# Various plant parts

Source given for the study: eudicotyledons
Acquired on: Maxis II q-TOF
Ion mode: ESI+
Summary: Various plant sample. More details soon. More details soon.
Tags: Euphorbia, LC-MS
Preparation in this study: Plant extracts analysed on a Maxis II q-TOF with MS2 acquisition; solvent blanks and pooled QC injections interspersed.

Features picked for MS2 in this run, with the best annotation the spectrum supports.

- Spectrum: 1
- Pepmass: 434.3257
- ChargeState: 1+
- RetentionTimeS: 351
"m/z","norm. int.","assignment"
"181.1207","6","C11H17O2+"
"205.1571","31","C14H21O+"
"219.1719","5","C15H23O+"
"381.2799","22","C26H37O2+ (loss of 2 H2O + NH3)"
"399.2882","73","C26H39O3+ (loss of H2O + NH3)"
"400.2929","15",""
"416.3103","4","C26H42NO3+ (loss of H2O)"
"417.2990","100","C26H41O4+ (loss of NH3)"
"418.3003","18",""
"434.3264","9","precursor"
$$$$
C26H44NO4+; most likely C26H40O4 as [M+NH4]+. No structure assigned.
Structure candidates for C26H40O4 [M+NH4]+, most likely first: CC=C1C(=O)C2C(CCC3(C)C(C(C)CCC(=O)O)CCC23)C2(C)CCC(O)CC12, p=0.08 | CC1(C)C(=O)CCC2(C)C1CCC1(C)C2CCC2C(C(=O)CCC(=O)O)CCC21C (in silico), p=0.03 | not listed, p=0.89

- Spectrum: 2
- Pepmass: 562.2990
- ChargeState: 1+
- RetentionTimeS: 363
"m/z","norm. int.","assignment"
"107.0843","11","C8H11+"
"173.0965","14","C12H13O+"
"191.1046","18","C12H15O2+"
"267.1746","44","C19H23O+"
"277.1588","18","C20H21O+"
"285.1813","15","C19H25O2+"
"295.1678","100","C20H23O2+"
"296.1751","13",""
"313.1790","94","C20H25O3+"
"395.2171","14","C25H31O4+ (loss of C5H13NO5)"
$$$$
C30H44NO9+; most likely C30H40O9 as [M+NH4]+. No structure assigned. Likely class: Prenol lipids.

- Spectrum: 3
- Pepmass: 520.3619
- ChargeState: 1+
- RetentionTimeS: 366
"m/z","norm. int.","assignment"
"133.0999","11","C10H13+"
"439.3191","11","C29H43O3+ (loss of CH7NO3)"
"457.3217","11",""
"467.3219","39",""
"485.3254","100","C30H45O5+ (loss of H2O + NH3)"
"486.3284","21",""
"502.3268","12",""
"503.3347","81","C30H47O6+ (loss of NH3)"
"504.3396","12",""
"520.3632","32","precursor"
$$$$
The ion is C30H50NO6+.

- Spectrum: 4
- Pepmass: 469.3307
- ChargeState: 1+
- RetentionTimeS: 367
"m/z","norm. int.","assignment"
"109.1000","6","C8H13+"
"135.1181","4",""
"205.1561","4","C14H21O+"
"433.3137","11","C30H41O2+ (loss of 2 H2O)"
"434.3168","5",""
"435.2826","4",""
"451.3168","29","C30H43O3+ (loss of H2O)"
"452.3203","8",""
"453.2987","15","C29H41O4+ (loss of CH4)"
"469.3307","100","precursor"
$$$$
The ion is C30H45O4+.

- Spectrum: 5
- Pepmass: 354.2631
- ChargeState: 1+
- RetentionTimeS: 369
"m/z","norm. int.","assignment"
"182.1173","44","C10H16NO2+ (loss of C10H20O2)"
"183.1021","17","C10H15O3+ (loss of C10H21NO)"
"196.1307","7","C11H18NO2+ (loss of C9H18O2)"
"200.1283","57","C10H18NO3+ (loss of C10H18O)"
"224.1270","34","C12H18NO3+ (loss of C8H18O)"
"242.1379","68","C12H20NO4+ (loss of C8H16)"
"294.2448","8","C18H32NO2+ (loss of C2H4O2)"
"312.2522","81","C18H34NO3+ (loss of C2H2O)"
"313.2523","6",""
"354.2621","100","precursor"
$$$$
The ion is C20H36NO4+.

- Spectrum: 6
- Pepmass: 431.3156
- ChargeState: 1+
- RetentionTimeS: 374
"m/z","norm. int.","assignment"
"195.1372","38","C12H19O2+"
"205.1581","36","C14H21O+"
"219.1739","15","C15H23O+"
"231.1730","28","C16H23O+"
"245.1896","10","C17H25O+ (loss of C10H18O3)"
"377.2830","10","C27H37O+ (loss of 3 H2O)"
"395.2929","37","C27H39O2+ (loss of 2 H2O)"
"413.3037","100","C27H41O3+ (loss of H2O)"
"414.3068","23",""
"431.3130","60","precursor"
$$$$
Level 3: related to the [M+H-H2O]+ ion of Hyodeoxycholic acid, CC(CCC(=O)O)C1CCC2C3CC(O)C4CC(O)CCC4(C)C3CCC12C, with +C3H4O (+56.0262 Da). Ion formula C27H43O4+. The formula is firmer than the structure.

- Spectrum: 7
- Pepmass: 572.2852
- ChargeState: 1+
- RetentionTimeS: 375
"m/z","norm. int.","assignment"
"105.0329","100","C7H5O+"
"257.1890","20","C18H25O+"
"267.1728","50","C19H23O+"
"285.1833","41","C19H25O2+"
"295.1673","40","C20H23O2+"
"313.1779","72","C20H25O3+"
"373.2008","19","C22H29O5+ (loss of C9H13NO4)"
"433.2202","62","C24H33O7+ (loss of C7H9NO2)"
"495.2361","100","C29H35O7+ (loss of C2H7NO2)"
"496.2363","18","C28H34NO7+ (loss of C3H8O2)"
$$$$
C31H42NO9+; most likely C31H38O9 as [M+NH4]+. No structure assigned.

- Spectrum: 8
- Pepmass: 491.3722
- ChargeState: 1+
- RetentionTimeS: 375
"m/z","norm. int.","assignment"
"295.1671","28",""
"313.1786","31",""
"439.3546","32",""
"455.3510","56","C30H47O3+ (loss of 2 H2O)"
"456.3557","25",""
"457.3275","22","C29H45O4+ (loss of CH6O)"
"457.3669","25",""
"473.3596","100","C30H49O4+ (loss of H2O)"
"474.3647","28",""
"491.3692","32","precursor"
$$$$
Best ion formula, uncertain: C30H51O5+.

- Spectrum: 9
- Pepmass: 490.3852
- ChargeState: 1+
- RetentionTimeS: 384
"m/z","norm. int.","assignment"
"427.3219","6","C28H43O3+ (loss of C2H9NO)"
"437.3388","22","C30H45O2+ (loss of 2 H2O + NH3)"
"454.3401","5",""
"455.3162","35",""
"455.3471","41","C30H47O3+ (loss of H2O + NH3)"
"456.3545","8",""
"471.3439","7",""
"472.3435","9",""
"473.3596","100","C30H49O4+ (loss of NH3)"
"474.3662","18",""
$$$$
C30H52NO4+; most likely C30H48O4 as [M+NH4]+. No structure assigned.

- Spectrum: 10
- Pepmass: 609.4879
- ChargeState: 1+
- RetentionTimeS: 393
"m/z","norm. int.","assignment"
"123.1163","8",""
"135.1164","7",""
"149.1319","6",""
"163.1112","8","C11H15O+"
"163.1469","7",""
"177.1624","5","C13H21+"
"259.2393","19","C19H31+"
"269.2239","32","C20H29+"
"287.2346","100","C20H31O+"
"288.2384","11",""
$$$$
The ion is C40H65O4+.

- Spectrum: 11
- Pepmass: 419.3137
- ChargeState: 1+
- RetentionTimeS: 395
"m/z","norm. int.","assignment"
"145.1006","22","C11H13+"
"159.1180","46","C12H15+"
"187.1458","56","C14H19+"
"189.1623","20",""
"201.1601","21",""
"383.2928","100","C26H39O2+ (loss of 2 H2O)"
"384.2935","26",""
"401.3022","46","C26H41O3+ (loss of H2O)"
"402.3042","20",""
"419.3119","72","precursor"
$$$$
Best ion formula, uncertain: C26H43O4+.
Structure candidates, most likely first: CCC1C(O)C2C3CCC(C(C)CCC(=O)O)C3(C)CC(O)C2C2(C)CCC(O)CC12 as [M+H-H2O]+, p=0.18 | CCC1C(=O)C2C3CCC(C(C)CCC(=O)O)C3(C)CCC2C2(C)CCC(O)CC12 as [M+H]+, p=0.06 | CC=C1C(O)C2C(CCC3(C)C(C(C)CCC(=O)O)CCC23)C2(C)CCC(O)CC12 as [M+H]+, p=0.05 | CC(=O)C1CC(O)CC2CCC3C4CCC(C(C)CCC(=O)O)C4(C)CCC3C21C as [M+H]+, p=0.04 | not listed, p=0.67

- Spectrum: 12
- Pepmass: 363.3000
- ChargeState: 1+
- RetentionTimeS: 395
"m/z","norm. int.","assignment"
"135.1154","12",""
"149.1309","12",""
"177.1620","15","C13H21+ (loss of C9H18N2O2)"
"203.1777","12",""
"259.2407","26","C19H31+ (loss of C3H8N2O2)"
"269.2250","44",""
"287.2353","100","C20H31O+ (loss of C2H8N2O)"
"288.2385","15",""
"346.2719","81","C22H36NO2+ (loss of NH3)"
"347.2661","19","C21H35N2O2+ (loss of CH4)"
$$$$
Best ion formula, uncertain: C22H39N2O2+.

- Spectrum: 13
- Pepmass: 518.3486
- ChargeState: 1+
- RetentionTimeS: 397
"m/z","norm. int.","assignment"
"121.0983","8",""
"437.3018","11","C29H41O3+ (loss of CH7NO3)"
"439.3117","8",""
"455.3123","12","C29H43O4+ (loss of CH5NO2)"
"465.2997","30","C30H41O4+ (loss of 2 H2O + NH3)"
"483.3086","100","C30H43O5+ (loss of H2O + NH3)"
"484.3120","20",""
"501.3204","90","C30H45O6+ (loss of NH3)"
"502.3216","11",""
"518.3445","49","precursor"
$$$$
C30H48NO6+; most likely C30H44O6 as [M+NH4]+. No structure assigned.

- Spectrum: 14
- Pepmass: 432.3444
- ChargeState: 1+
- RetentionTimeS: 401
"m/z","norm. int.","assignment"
"135.1164","11",""
"161.1320","20",""
"165.1238","12",""
"179.1427","20","C12H19O+"
"379.2998","20","C27H39O+ (loss of 2 H2O + NH3)"
"397.3062","90","C27H41O2+ (loss of H2O + NH3)"
"398.3017","19","C26H40NO2+ (loss of CH6O)"
"414.3050","14",""
"415.3151","100","C27H43O3+ (loss of NH3)"
"416.3208","20",""
$$$$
C27H46NO3+; most likely C27H42O3 as [M+NH4]+. No structure assigned.

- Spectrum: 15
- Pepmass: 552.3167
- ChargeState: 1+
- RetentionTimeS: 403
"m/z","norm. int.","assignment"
"161.0941","21","C11H13O+"
"225.1255","28","C16H17O+"
"267.1724","69","C19H23O+"
"285.1822","31","C19H25O2+"
"295.1664","84","C20H23O2+"
"313.1771","54","C20H25O3+"
"327.1928","29","C21H27O3+"
"373.1973","21","C22H29O5+ (loss of C7H17NO4)"
"387.2121","22","C23H31O5+ (loss of C6H15NO4)"
"503.2602","100","C28H39O8+ (loss of CH7NO)"
$$$$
C29H46NO9+; most likely C29H42O9 as [M+NH4]+. No structure assigned.
Structure candidates for C29H42O9 [M+NH4]+, most likely first: COC1C(OC(C)=O)C(C)=CC23OC2(CC(C)C3OC(C)=O)C(=O)C(C)C(OC(=O)C(C)C)C2C1C2(C)C (in silico), p=0.12 | COC1C(OC(C)=O)C(C)=CC23OC2(CC(C)C3OC(=O)C(C)C)C(=O)C(C)C(OC(C)=O)C2C1C2(C)C (in silico), p=0.05 | not listed, p=0.83

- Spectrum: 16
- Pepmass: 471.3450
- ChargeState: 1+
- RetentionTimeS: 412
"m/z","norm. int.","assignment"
"189.1260","6","C13H17O+"
"385.2698","8","C25H37O3+ (loss of C5H10O)"
"409.3051","6","C28H41O2+ (loss of C2H6O2)"
"435.3181","17",""
"436.3016","5",""
"437.3039","17","C29H41O3+ (loss of CH6O)"
"453.3339","54","C30H45O3+ (loss of H2O)"
"454.3331","15",""
"455.3127","43","C29H43O4+ (loss of CH4)"
"471.3416","100","precursor"
$$$$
The ion is C30H47O4+.

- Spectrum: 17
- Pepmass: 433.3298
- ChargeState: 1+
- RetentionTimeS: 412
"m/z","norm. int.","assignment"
"187.1466","18","C14H19+"
"189.1623","24",""
"207.1729","20","C14H23O+"
"397.3059","100","C27H41O2+ (loss of 2 H2O)"
"398.3088","22",""
"399.2848","16","C26H39O3+ (loss of CH6O)"
"415.3162","57","C27H43O3+ (loss of H2O)"
"416.3179","27",""
"417.2935","19",""
"433.3279","72","precursor"
$$$$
The ion is C27H45O4+.

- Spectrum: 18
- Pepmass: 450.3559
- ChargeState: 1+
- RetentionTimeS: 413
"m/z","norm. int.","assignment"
"189.1613","8",""
"207.1746","6","C14H23O+"
"397.3075","40","C27H41O2+ (loss of 2 H2O + NH3)"
"398.3099","9",""
"415.3153","51","C27H43O3+ (loss of H2O + NH3)"
"416.3177","7",""
"432.3154","6",""
"433.3273","100","C27H45O4+ (loss of NH3)"
"434.3295","18",""
"450.3543","5","precursor"
$$$$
C27H48NO4+; most likely C27H44O4 as [M+NH4]+. No structure assigned.

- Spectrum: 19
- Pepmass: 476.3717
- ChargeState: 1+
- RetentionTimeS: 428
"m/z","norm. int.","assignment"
"221.1503","10",""
"235.1660","13","C15H23O2+"
"395.3252","7",""
"423.2906","14",""
"423.3222","24","C29H43O2+ (loss of 2 H2O + NH3)"
"441.3303","100","C29H45O3+ (loss of H2O + NH3)"
"442.3336","18",""
"458.3316","9",""
"459.3416","79","C29H47O4+ (loss of NH3)"
"460.3445","10",""
$$$$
C29H50NO4+; most likely C29H46O4 as [M+NH4]+. No structure assigned.

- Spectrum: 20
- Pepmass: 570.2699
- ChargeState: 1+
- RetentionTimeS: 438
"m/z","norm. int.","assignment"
"105.0319","80","C7H5O+"
"255.1337","21",""
"283.1656","53","C19H23O2+"
"291.1200","21","C16H19O5+"
"301.1753","17",""
"311.1597","57",""
"329.1705","49","C20H25O4+"
"431.2008","100","C24H31O7+ (loss of C7H9NO2)"
"432.2050","16",""
"493.2163","76","C29H33O7+ (loss of C2H7NO2)"
$$$$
The ion is C31H40NO9+.

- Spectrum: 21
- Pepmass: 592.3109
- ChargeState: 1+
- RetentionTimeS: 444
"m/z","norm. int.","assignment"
"83.0488","100","C5H7O+"
"161.0938","21",""
"229.1544","19",""
"267.1702","58",""
"277.1543","21",""
"285.1797","38",""
"295.1655","83","C20H23O2+"
"313.1749","66",""
"355.1837","22",""
"515.2579","95","C29H39O8+ (loss of C2H7NO2)"
$$$$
The ion is C31H46NO10+.

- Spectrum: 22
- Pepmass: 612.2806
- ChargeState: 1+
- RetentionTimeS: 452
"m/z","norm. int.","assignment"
"105.0320","99","C7H5O+"
"227.1392","23",""
"237.1596","25",""
"265.1534","74",""
"283.1656","48","C19H23O2+"
"293.1489","79",""
"311.1584","100",""
"353.1675","21",""
"473.2102","74",""
"535.2230","61",""
$$$$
The ion is C33H42NO10+.

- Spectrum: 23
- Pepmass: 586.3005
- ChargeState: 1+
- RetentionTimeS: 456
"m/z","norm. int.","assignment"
"105.0315","100","C7H5O+"
"161.0936","22",""
"229.1534","21",""
"267.1686","46",""
"277.1553","17","C20H21O+"
"285.1799","22",""
"295.1640","71",""
"313.1752","48",""
"447.2317","58","C25H35O7+ (loss of C7H9NO2)"
"537.2387","48",""
$$$$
The ion is C32H44NO9+.

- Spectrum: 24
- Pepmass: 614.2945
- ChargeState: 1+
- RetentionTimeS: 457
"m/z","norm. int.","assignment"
"105.0314","100","C7H5O+"
"161.0937","15",""
"225.1234","16",""
"239.1396","16",""
"267.1698","36",""
"285.1804","21",""
"295.1642","60",""
"313.1747","44",""
"355.1837","20",""
"537.2395","56",""
$$$$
The ion is C33H44NO10+.

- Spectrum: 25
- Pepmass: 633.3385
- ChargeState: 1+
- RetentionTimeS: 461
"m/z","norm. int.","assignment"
"86.0998","25",""
"157.9967","100",""
"159.9908","41",""
"189.1638","24",""
"235.1611","31",""
"273.1364","32","C19H17N2+"
"398.3114","28",""
"597.3925","25",""
"598.4030","34",""
"615.4167","33",""
$$$$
The ion is C33H49N2O10+. Another ion of the same compound would help confirm this.

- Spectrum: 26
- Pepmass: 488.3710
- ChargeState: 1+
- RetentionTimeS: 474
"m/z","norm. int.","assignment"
"245.1536","13","C16H21O2+"
"407.3243","10",""
"435.3249","33","C30H43O2+ (loss of 2 H2O + NH3)"
"453.3323","100","C30H45O3+ (loss of H2O + NH3)"
"454.3370","19",""
"469.3273","11",""
"470.3307","10",""
"471.3442","89","C30H47O4+ (loss of NH3)"
"472.3481","19",""
"488.3684","55","precursor"
$$$$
C30H50NO4+; most likely C30H46O4 as [M+NH4]+. No structure assigned.

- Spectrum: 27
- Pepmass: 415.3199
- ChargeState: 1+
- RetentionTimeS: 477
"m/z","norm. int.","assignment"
"119.0869","3","C9H11+"
"161.1342","3",""
"175.1475","5","C13H19+"
"187.1477","3","C14H19+"
"193.1567","4","C13H21O+"
"247.2066","4","C17H27O+ (loss of C10H16O2)"
"379.2969","5","C27H39O+ (loss of 2 H2O)"
"397.3089","36","C27H41O2+ (loss of H2O)"
"398.3141","8",""
"415.3203","100","precursor"
$$$$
The ion is C27H43O3+.

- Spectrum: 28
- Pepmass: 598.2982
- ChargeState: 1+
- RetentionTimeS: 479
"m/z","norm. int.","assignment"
"105.0338","46","C7H5O+"
"199.1088","18",""
"217.1209","27","C14H17O2+"
"259.1335","18","C16H19O3+"
"269.1854","33",""
"279.1733","37","C20H23O+"
"297.1828","100","C20H25O2+"
"357.2030","50","C22H29O4+"
"537.2433","47","C31H37O8+ (loss of C2H7NO)"
"538.2468","36","C30H36NO8+ (loss of C3H8O)"
$$$$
The ion is C33H44NO9+.

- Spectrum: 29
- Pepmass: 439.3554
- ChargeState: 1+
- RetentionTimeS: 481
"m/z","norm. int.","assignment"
"121.1006","9",""
"173.1321","9","C13H17+"
"199.1471","9","C15H19+"
"201.1605","9",""
"203.1793","16",""
"205.1568","9","C14H21O+"
"207.1718","11","C14H23O+"
"231.1716","9","C16H23O+"
"421.3423","33","C30H45O+ (loss of H2O)"
"439.3533","100","precursor"
$$$$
The ion is C30H47O2+.

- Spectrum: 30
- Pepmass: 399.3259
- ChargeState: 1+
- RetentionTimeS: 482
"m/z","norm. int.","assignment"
"95.0852","3","C7H11+"
"121.1019","3",""
"135.1152","2",""
"179.1055","2","C11H15O2+"
"191.1421","2","C13H19O+"
"191.1783","3",""
"363.2866","2",""
"381.3138","11","C27H41O+ (loss of H2O)"
"382.3104","3",""
"399.3228","100","precursor"
$$$$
The ion is C27H43O2+.
Structure candidates, most likely first: Secalciferol, C=C1CCC(O)CC1=CC=C1CCCC2(C)C1CCC2C(C)CCC(O)C(C)(C)O as [M+H-H2O]+, p=0.06 | CC(C)=CCCC(C)C1CCC2C3CC=C4CC(O)CCC4(C)C3C(=O)CC12C as [M+H]+, p=0.04 | not listed, p=0.90

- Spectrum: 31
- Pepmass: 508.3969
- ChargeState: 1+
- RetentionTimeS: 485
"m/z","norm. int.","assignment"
"175.1489","14","C13H19+"
"177.1637","57","C13H21+"
"195.1756","18","C13H23O+"
"217.1975","18",""
"223.1700","100","C14H23O2+"
"455.3487","17","C30H47O3+ (loss of 2 H2O + NH3)"
"457.3694","31",""
"473.3228","13",""
"473.3594","26","C30H49O4+ (loss of H2O + NH3)"
"508.3968","39","precursor"
$$$$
C30H54NO5+; most likely C30H50O5 as [M+NH4]+. No structure assigned.

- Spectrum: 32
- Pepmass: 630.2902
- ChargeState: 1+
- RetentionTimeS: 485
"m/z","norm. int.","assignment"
"121.0298","100","C7H5O2+"
"161.0963","8","C11H13O+"
"163.0406","12",""
"267.1742","24","C19H23O+"
"285.1857","11","C19H25O2+"
"295.1718","28",""
"313.1832","23","C13H29O8+"
"355.1936","7",""
"553.2460","45","C31H37O9+ (loss of C2H7NO2)"
"554.2567","7","C27H40NO11+ (loss of C6H4)"
$$$$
C33H44NO11+; most likely C33H40O11 as [M+NH4]+. No structure assigned.

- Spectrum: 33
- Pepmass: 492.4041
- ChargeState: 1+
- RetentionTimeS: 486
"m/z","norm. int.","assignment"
"177.1654","30","C13H21+"
"223.1706","15","C14H23O2+"
"421.3505","28","C30H45O+ (loss of H9NO3)"
"438.3355","9",""
"439.3612","65","C30H47O2+ (loss of 2 H2O + NH3)"
"440.3613","8",""
"457.3714","100","C30H49O3+ (loss of H2O + NH3)"
"458.3730","27",""
"475.3489","37",""
"475.3776","55","C30H51O4+ (loss of NH3)"
$$$$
C30H54NO4+; most likely C30H50O4 as [M+NH4]+. No structure assigned.
Structure candidates for C30H50O4 [M+NH4]+, most likely first: Soyasapogenol A, CC1(C)CC2C3=CCC4C5(C)CCC(O)C(C)(CO)C5CCC4(C)C3(C)CCC2(C)C(O)C1O, p=0.08 | Bryodulcosigenin, CC(CCC(O)C(C)(C)O)C1CCC2(C)C3CC=C4C(CCC(O)C4(C)C)C3(C)C(=O)CC12C, p=0.03 | not listed, p=0.89

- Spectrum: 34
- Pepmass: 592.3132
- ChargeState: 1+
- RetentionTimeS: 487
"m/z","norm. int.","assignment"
"83.0499","27","C5H7O+"
"267.1765","38","C19H23O+"
"285.1867","21","C19H25O2+"
"295.1714","46",""
"313.1823","51",""
"355.1926","15",""
"373.2038","17",""
"475.2380","79",""
"515.2699","100",""
"516.2717","16",""
$$$$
The ion is C31H46NO10+.

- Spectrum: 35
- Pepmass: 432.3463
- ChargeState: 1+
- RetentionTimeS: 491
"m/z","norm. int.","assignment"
"109.1013","6","C8H13+"
"163.1490","7",""
"191.1795","56",""
"207.1403","10",""
"379.3003","9","C27H39O+ (loss of 2 H2O + NH3)"
"397.3112","100","C27H41O2+ (loss of H2O + NH3)"
"398.3140","18",""
"415.3226","94","C27H43O3+ (loss of NH3)"
"416.3248","16",""
"432.3521","13",""
$$$$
The ion is C27H46NO3+.

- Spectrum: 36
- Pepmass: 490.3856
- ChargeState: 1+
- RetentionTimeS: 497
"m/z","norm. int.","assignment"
"191.1799","16",""
"421.3466","10",""
"437.3372","31","C30H45O2+ (loss of 2 H2O + NH3)"
"438.3448","11",""
"439.3539","13",""
"455.3499","100","C30H47O3+ (loss of H2O + NH3)"
"456.3568","17",""
"472.3539","12",""
"473.3638","56","C30H49O4+ (loss of NH3)"
"490.3859","39","precursor"
$$$$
C30H52NO4+; most likely C30H48O4 as [M+NH4]+. No structure assigned.

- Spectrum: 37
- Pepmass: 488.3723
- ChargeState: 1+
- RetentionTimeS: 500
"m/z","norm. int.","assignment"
"245.1529","11","C16H21O2+"
"425.3397","9","C29H45O2+ (loss of CH5NO2)"
"435.3244","25","C30H43O2+ (loss of 2 H2O + NH3)"
"453.3351","100","C30H45O3+ (loss of H2O + NH3)"
"454.3388","23",""
"469.3292","9",""
"470.3336","11",""
"471.3447","57","C30H47O4+ (loss of NH3)"
"472.3454","9",""
"488.3730","61","precursor"
$$$$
C30H50NO4+; most likely C30H46O4 as [M+NH4]+. No structure assigned.

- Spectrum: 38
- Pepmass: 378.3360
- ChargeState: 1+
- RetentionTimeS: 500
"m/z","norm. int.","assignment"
"113.0954","15","C7H13O+"
"135.1159","21",""
"189.1626","14",""
"191.1774","19",""
"207.1744","51","C14H23O+ (loss of C10H21NO)"
"325.2872","30","C24H37+ (loss of 2 H2O + NH3)"
"343.2991","100","C24H39O+ (loss of H2O + NH3)"
"344.3015","13",""
"361.3090","80","C24H41O2+ (loss of NH3)"
"362.3128","11",""
$$$$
The ion is C24H44NO2+. Likely class: Steroids and steroid derivatives.
